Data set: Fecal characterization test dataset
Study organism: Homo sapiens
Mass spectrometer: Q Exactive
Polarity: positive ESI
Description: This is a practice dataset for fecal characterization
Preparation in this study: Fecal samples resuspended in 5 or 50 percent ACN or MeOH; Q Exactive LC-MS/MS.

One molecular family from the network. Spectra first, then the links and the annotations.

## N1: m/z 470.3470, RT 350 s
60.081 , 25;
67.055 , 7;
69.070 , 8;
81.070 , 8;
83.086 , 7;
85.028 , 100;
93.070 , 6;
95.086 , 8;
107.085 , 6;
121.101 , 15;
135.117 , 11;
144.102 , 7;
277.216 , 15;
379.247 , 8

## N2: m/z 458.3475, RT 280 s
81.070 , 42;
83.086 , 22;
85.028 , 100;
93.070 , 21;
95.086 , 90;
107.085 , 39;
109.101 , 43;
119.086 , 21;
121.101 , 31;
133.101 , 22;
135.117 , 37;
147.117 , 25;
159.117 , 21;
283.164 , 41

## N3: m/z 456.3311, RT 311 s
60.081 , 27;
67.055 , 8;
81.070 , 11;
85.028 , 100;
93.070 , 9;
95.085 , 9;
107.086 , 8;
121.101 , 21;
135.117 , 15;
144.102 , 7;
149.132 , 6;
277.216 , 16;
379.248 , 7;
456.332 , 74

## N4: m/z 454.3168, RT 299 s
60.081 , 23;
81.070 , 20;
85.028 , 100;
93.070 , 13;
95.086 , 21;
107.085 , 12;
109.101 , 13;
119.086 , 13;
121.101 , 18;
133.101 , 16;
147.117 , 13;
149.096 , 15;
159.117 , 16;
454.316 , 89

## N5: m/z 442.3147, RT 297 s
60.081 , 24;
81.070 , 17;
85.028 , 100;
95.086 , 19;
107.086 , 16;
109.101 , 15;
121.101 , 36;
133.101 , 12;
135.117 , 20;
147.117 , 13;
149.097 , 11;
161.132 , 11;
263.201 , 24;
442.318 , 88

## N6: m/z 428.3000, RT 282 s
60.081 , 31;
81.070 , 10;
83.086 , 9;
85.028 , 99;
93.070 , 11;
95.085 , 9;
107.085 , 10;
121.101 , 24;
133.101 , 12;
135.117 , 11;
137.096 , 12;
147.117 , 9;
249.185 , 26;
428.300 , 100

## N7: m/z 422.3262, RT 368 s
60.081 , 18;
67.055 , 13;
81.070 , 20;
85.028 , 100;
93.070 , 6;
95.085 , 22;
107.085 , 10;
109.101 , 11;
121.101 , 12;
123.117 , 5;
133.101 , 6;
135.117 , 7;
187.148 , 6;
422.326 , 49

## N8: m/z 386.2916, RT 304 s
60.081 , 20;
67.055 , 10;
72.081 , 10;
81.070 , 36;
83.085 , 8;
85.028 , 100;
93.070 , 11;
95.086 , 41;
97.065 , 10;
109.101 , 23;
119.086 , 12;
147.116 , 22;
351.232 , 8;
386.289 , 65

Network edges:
N3 = N6 +C2H4 (28.031)
N5 = N6 +CH2 (14.015)
N1 = N3 +CH2 (14.016)
N3 = N4 +H2 (2.014)
N4 = N7 +O2 (31.991)
N4 = N8 +C4H4O (68.025)
N2 = N7 +H4O2 (36.021)

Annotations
N6: Level 3: CAR 16:2;O2 | C23H41NO6 | [M+H]+. The places of the oxygens and of any double bond are not determined.
N3: Fragments are those of a acylcarnitine. Mass fits CAR 18:2;O2, C25H45NO6, as [M+H]+.
N5: CAR 17:2;O2, C24H43NO6, [M+H]+; acylcarnitine by its class-specific fragments.
N1: Fragments are those of a acylcarnitine. Mass fits CAR 19:2;O2, C26H47NO6, as [M+H]+. The places of the oxygens and of any double bond are not determined.
N4: Assigned ions: 95.086 C7H11+, 85.028 C4H5O2+, 60.081 C3H10N+. acylcarnitine; CAR 18:3;O2; C25H43NO6; [M+H]+.
N7: The ion is C25H44NO4+. Class: Fatty Acyls.
N8: Fragments are those of a acylcarnitine. Mass fits CAR 14:1;O, C21H39NO5, as [M+H]+.
N2: acylcarnitine; CAR 18:1;O2; C25H47NO6; [M+H]+. The places of the oxygens and of any double bond are not determined.
